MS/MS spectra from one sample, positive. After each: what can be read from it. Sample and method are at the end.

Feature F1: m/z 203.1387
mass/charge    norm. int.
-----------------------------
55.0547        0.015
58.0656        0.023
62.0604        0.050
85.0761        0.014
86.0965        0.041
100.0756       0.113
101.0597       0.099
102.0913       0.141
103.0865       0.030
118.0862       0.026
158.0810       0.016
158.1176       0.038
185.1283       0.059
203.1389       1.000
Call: Fragments: 102.0913 C5H12NO+, 100.0756 C5H10NO+. The ion is C9H19N2O3+. Estimated probability 0.99. Elutes at 0.4 min.

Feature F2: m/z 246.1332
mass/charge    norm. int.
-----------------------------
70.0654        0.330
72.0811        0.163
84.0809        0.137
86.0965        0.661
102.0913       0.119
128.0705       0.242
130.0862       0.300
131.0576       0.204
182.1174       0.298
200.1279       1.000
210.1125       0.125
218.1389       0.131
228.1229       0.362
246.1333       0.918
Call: Assigned ions: 228.1229 C11H18NO4+, 200.1279 C10H18NO3+, 86.0965 C5H12N+, 70.0654 C4H8N+. The ion is C11H20NO5+. Likely class: Carboxylic acids and derivatives. Estimated probability 1.00. Elutes at 0.4 min.

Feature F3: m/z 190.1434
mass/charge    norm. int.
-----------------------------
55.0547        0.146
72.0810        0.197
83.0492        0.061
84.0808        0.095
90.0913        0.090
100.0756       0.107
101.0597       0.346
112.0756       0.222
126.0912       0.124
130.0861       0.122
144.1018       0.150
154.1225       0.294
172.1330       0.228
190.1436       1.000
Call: Fragments: 172.1330 C9H18NO2+, 154.1225 C9H16NO+, 101.0597 C5H9O2+. Likely formula C9H19NO3 ([M+H]+, ion C9H20NO3+). Estimated probability 0.99. Elutes at 0.4 min.
Ranked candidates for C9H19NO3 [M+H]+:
  CC(O)C(C)NCCCCC(=O)O (in silico): 0.08
  5-(4-hydroxybutylamino)pentanoic acid, O=C(O)CCCCNCCCCO: 0.07
  none of these: 0.85

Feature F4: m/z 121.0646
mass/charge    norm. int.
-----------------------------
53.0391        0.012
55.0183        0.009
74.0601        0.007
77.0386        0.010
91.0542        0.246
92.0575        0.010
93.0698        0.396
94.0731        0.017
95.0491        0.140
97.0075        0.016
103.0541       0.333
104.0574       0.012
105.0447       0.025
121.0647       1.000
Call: Fragments: 103.0541 C8H7+, 93.0698 C7H9+, 91.0542 C7H7+. The ion is C8H9O+. Estimated probability 1.00. Elutes at 0.4 min.

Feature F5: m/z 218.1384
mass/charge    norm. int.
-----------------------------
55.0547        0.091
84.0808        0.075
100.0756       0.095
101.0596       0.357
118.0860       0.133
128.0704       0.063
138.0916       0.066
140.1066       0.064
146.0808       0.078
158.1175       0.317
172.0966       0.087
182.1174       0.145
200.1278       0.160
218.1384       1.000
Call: Assigned ions: 158.1175 C8H16NO2+, 101.0596 C5H9O2+. The ion is C10H20NO4+. Estimated probability 1.00. Elutes at 0.4 min.

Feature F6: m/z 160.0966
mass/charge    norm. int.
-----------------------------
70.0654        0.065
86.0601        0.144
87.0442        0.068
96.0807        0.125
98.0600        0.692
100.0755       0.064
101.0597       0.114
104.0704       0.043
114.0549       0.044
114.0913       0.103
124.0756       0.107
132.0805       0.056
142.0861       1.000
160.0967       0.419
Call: Peaks explained: 142.0861 C7H12NO2+, 124.0756 C7H10NO+, 114.0913 C6H12NO+, 98.0600 C5H8NO+, 96.0807 C6H10N+, 86.0601 C4H8NO+. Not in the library, but it fragments like N-methyldeoxynojirimycin (CN1CC(O)C(O)C(O)C1CO) offset by -18.0106 = -H2O. Ion formula C7H14NO3+. The formula is firmer than the structure. Elutes at 0.4 min.

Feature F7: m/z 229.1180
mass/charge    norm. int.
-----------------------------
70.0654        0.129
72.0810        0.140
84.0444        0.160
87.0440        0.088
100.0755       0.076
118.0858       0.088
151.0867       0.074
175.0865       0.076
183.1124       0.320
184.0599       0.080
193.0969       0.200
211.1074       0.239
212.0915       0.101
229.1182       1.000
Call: Main product ions: 211.1074 C10H15N2O3+, 193.0969 C10H13N2O2+, 183.1124 C9H15N2O2+, 84.0444 C4H6NO+. The ion is C10H17N2O4+. Estimated probability 0.99. Elutes at 0.4 min.

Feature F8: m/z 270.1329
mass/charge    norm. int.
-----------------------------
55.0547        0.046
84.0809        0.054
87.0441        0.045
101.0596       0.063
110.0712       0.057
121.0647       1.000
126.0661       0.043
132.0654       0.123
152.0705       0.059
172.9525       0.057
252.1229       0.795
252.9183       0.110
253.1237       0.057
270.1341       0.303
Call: Fragment formulas: 252.1229 C13H18NO4+, 121.0647 C8H9O+. Likely formula C13H19NO5 ([M+H]+, ion C13H20NO5+). Estimated probability 0.94. Elutes at 0.4 min.

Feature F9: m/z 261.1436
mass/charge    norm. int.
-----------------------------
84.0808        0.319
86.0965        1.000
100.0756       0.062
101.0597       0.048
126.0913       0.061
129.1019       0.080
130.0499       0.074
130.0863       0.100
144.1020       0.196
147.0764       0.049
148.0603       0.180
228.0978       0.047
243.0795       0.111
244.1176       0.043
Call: Main product ions: 86.0965 C5H12N+, 84.0808 C5H10N+. Likely formula C11H20N2O5 ([M+H]+, ion C11H21N2O5+). Likely class: Carboxylic acids and derivatives. Estimated probability 0.97. Elutes at 0.4 min.
Ranked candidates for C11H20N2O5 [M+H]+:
  Leu-Glu, CC(C)CC(N)C(=O)NC(CCC(=O)O)C(=O)O: 0.11
  Isoleucylglutamate, CCC(C)C(N)C(=O)NC(CCC(=O)O)C(=O)O: 0.05
  none of these: 0.84

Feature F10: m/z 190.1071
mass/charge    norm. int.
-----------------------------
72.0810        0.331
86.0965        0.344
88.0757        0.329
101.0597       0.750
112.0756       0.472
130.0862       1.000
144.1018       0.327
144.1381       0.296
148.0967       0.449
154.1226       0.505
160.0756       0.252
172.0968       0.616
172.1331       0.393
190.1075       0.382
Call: Assigned ions: 172.0968 C8H14NO3+, 130.0862 C6H12NO2+, 101.0597 C5H9O2+. The ion is C8H16NO4+. Estimated probability 1.00. Elutes at 0.4 min.

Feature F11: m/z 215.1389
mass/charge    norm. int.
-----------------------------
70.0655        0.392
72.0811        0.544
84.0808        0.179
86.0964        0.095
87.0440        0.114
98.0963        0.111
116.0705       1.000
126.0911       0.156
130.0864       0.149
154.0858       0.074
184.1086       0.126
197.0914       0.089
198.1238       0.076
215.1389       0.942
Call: Main product ions: 130.0864 C6H12NO2+, 126.0911 C7H12NO+, 116.0705 C5H10NO2+, 84.0808 C5H10N+, 72.0811 C4H10N+, 70.0655 C4H8N+. Likely formula C10H18N2O3 ([M+H]+, ion C10H19N2O3+). Likely class: Carboxylic acids and derivatives. Estimated probability 0.95. Elutes at 0.4 min.

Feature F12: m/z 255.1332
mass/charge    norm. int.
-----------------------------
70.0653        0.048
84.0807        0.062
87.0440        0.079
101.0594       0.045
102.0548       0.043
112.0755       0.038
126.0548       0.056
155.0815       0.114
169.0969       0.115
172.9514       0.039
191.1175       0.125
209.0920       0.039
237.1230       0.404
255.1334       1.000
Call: Main product ions: 237.1230 C12H17N2O3+, 191.1175 C11H15N2O+, 169.0969 C8H13N2O2+. Ion formula probably C12H19N2O4+. Estimated probability 0.57. Elutes at 0.5 min.

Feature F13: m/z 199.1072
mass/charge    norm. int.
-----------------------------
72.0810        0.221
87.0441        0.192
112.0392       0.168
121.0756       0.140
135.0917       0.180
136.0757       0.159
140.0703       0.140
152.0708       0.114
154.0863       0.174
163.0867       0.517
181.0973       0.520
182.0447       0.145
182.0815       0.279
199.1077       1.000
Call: Peaks explained: 182.0815 C9H12NO3+, 181.0973 C9H13N2O2+, 163.0867 C9H11N2O+, 135.0917 C8H11N2+, 87.0441 C4H7O2+, 72.0810 C4H10N+. The ion is C9H15N2O3+. Estimated probability 0.98. Elutes at 0.5 min.

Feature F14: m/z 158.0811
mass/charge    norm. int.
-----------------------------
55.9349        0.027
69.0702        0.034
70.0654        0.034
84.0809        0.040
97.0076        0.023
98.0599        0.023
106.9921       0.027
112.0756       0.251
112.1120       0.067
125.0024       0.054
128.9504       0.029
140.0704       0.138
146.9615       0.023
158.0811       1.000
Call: Likely formula C7H11NO3 ([M+H]+, ion C7H12NO3+). Estimated probability 0.82. Elutes at 0.5 min.

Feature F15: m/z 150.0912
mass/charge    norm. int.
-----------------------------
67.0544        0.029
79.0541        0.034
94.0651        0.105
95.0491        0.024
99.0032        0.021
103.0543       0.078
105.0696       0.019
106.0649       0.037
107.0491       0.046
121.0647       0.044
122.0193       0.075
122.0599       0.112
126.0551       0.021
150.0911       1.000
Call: Fragment formulas: 122.0599 C7H8NO+, 121.0647 C8H9O+, 107.0491 C7H7O+, 106.0649 C7H8N+, 103.0543 C8H7+, 94.0651 C6H8N+. The ion is C9H12NO+. Estimated probability 1.00. Elutes at 0.5 min.

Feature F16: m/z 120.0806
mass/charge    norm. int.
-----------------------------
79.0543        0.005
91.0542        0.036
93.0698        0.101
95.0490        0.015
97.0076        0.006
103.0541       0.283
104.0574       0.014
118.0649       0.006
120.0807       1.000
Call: Assigned ions: 103.0541 C8H7+, 93.0698 C7H9+. The ion is C8H10N+. Estimated probability 1.00. Elutes at 0.5 min.

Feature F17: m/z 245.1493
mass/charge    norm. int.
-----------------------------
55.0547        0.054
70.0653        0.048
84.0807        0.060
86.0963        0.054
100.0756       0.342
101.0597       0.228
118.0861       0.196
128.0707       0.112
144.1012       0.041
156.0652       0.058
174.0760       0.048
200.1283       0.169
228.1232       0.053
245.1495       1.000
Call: The ion is C11H21N2O4+. Likely class: Carboxylic acids and derivatives. Estimated probability 1.00. Elutes at 0.5 min.

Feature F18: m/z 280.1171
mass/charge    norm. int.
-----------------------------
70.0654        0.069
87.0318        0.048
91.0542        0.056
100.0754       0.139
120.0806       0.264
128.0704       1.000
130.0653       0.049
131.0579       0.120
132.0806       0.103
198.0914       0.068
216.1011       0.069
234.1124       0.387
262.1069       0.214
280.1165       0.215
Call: Assigned ions: 234.1124 C13H16NO3+, 128.0704 C6H10NO2+. The ion is C14H18NO5+. Estimated probability 0.99. Elutes at 0.5 min.

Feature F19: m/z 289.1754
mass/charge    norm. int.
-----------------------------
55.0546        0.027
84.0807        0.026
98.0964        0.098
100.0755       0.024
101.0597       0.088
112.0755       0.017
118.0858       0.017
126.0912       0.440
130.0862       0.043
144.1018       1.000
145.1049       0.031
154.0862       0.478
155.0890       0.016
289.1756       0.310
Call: Fragment formulas: 154.0862 C8H12NO2+, 144.1018 C7H14NO2+, 126.0912 C7H12NO+, 98.0964 C6H12N+. Ion formula probably C13H25N2O5+. Estimated probability 0.51. Elutes at 0.5 min.

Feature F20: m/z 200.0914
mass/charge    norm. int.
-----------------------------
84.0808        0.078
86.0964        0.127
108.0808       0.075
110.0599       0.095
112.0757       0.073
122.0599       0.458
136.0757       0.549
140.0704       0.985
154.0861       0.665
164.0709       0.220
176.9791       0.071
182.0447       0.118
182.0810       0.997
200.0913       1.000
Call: Main product ions: 182.0810 C9H12NO3+, 140.0704 C7H10NO2+. The ion is C9H14NO4+. Estimated probability 1.00. Elutes at 0.5 min.

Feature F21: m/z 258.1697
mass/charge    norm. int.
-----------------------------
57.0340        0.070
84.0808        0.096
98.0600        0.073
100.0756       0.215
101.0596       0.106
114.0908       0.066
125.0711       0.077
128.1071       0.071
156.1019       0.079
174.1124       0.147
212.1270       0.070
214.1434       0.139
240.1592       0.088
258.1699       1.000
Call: Main product ions: 214.1434 C11H20NO3+, 174.1124 C8H16NO3+, 100.0756 C5H10NO+. The ion is C13H24NO4+. Estimated probability 0.99. Elutes at 0.5 min.

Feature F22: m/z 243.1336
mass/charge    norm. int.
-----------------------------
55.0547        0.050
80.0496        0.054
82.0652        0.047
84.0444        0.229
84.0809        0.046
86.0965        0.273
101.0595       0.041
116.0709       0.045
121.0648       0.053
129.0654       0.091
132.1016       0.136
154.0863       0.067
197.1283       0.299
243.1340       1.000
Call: Fragment formulas: 197.1283 C10H17N2O2+, 154.0863 C8H12NO2+, 132.1016 C6H14NO2+, 129.0654 C5H9N2O2+, 86.0965 C5H12N+, 84.0444 C4H6NO+. The ion is C11H19N2O4+. Likely class: Carboxylic acids and derivatives. Estimated probability 1.00. Elutes at 0.5 min.

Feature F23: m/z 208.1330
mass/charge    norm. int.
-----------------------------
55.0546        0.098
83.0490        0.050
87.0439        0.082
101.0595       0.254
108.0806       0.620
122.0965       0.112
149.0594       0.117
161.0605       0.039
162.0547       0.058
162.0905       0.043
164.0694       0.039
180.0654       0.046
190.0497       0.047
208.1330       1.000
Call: Fragments: 149.0594 C9H9O2+, 122.0965 C8H12N+, 108.0806 C7H10N+, 101.0595 C5H9O2+. The ion is C12H18NO2+. Estimated probability 1.00. Elutes at 0.6 min.

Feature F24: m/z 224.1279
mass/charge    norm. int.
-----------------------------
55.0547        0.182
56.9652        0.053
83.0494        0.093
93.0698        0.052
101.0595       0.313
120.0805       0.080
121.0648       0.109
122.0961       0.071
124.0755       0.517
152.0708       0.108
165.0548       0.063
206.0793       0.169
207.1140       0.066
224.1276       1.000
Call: Fragment formulas: 152.0708 C8H10NO2+, 124.0755 C7H10NO+, 121.0648 C8H9O+, 101.0595 C5H9O2+, 83.0494 C5H7O+, 55.0547 C4H7+. The ion is C12H18NO3+. Estimated probability 0.95. Elutes at 0.6 min.

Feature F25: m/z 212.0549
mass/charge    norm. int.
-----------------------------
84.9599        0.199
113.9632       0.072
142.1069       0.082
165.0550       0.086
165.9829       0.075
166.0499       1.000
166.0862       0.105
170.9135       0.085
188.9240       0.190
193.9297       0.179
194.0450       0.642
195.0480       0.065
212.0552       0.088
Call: Fragments: 194.0450 C9H8NO4+, 166.0499 C8H8NO3+. Likely formula C9H9NO5 ([M+H]+, ion C9H10NO5+). Estimated probability 0.98. Elutes at 0.8 min.
Ranked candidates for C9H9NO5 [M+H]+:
  DIMBOA, COc1ccc2c(c1)OC(O)C(=O)N2O: 0.35
  4-(3,5-dihydroxy-2-pyridinyl)-4-oxobutanoic acid, O=C(O)CCC(=O)c1ncc(O)cc1O: 0.04
  O=C(O)CNc1cc(C(=O)O)ccc1O (in silico): 0.03
  none of these: 0.58

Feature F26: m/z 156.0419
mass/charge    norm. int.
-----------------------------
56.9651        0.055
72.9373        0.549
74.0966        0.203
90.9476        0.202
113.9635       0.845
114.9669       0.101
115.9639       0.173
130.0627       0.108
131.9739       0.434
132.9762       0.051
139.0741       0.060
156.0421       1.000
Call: Not annotated. Elutes at 1.3 min.

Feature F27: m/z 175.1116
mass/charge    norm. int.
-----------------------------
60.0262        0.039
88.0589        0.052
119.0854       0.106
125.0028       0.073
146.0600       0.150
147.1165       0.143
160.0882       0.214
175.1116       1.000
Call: Main product ions: 147.1165 C11H15+, 119.0854 C9H11+. The ion is C12H15O+. Estimated probability 0.99. Elutes at 1.5 min.

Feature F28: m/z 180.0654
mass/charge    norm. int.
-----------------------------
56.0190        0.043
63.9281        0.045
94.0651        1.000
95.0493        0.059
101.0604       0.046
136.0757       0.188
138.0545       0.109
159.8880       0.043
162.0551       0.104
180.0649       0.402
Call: Fragments: 136.0757 C8H10NO+, 94.0651 C6H8N+. Best structure, with high confidence: 4-Acetamidobenzoic acid, CC(=O)Nc1ccc(C(=O)O)cc1 (C9H9NO3, [M+H]+). Likely class: Benzene and substituted derivatives. Estimated probability 0.90. Elutes at 2.0 min.
Ranked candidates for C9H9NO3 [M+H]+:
  4-Acetamidobenzoic acid, CC(=O)Nc1ccc(C(=O)O)cc1: 0.90
  none of these: 0.10

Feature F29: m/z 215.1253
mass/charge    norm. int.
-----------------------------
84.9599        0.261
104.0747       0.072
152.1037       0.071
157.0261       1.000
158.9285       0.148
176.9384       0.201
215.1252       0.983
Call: Unassigned. Elutes at 2.0 min.

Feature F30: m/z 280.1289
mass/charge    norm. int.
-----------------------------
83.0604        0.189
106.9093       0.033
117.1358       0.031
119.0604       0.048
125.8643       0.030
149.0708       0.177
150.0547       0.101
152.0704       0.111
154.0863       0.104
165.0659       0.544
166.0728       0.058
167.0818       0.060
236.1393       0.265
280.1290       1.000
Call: Formula only (level 4): C13H17N3O4, [M+H]+. Elutes at 2.1 min.

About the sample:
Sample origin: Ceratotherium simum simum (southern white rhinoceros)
MS platform: Q Exactive
Extract: methanol-water (1:1)
Method: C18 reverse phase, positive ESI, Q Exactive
Latitude and longitude as deposited: 32.88 N, 117.23 W
Health: healthy
Setting: zoo
Sex: female
Material: feces
Title: SD Zoo - Rhino fecal samples 2019
Keywords: Rhino, fecal
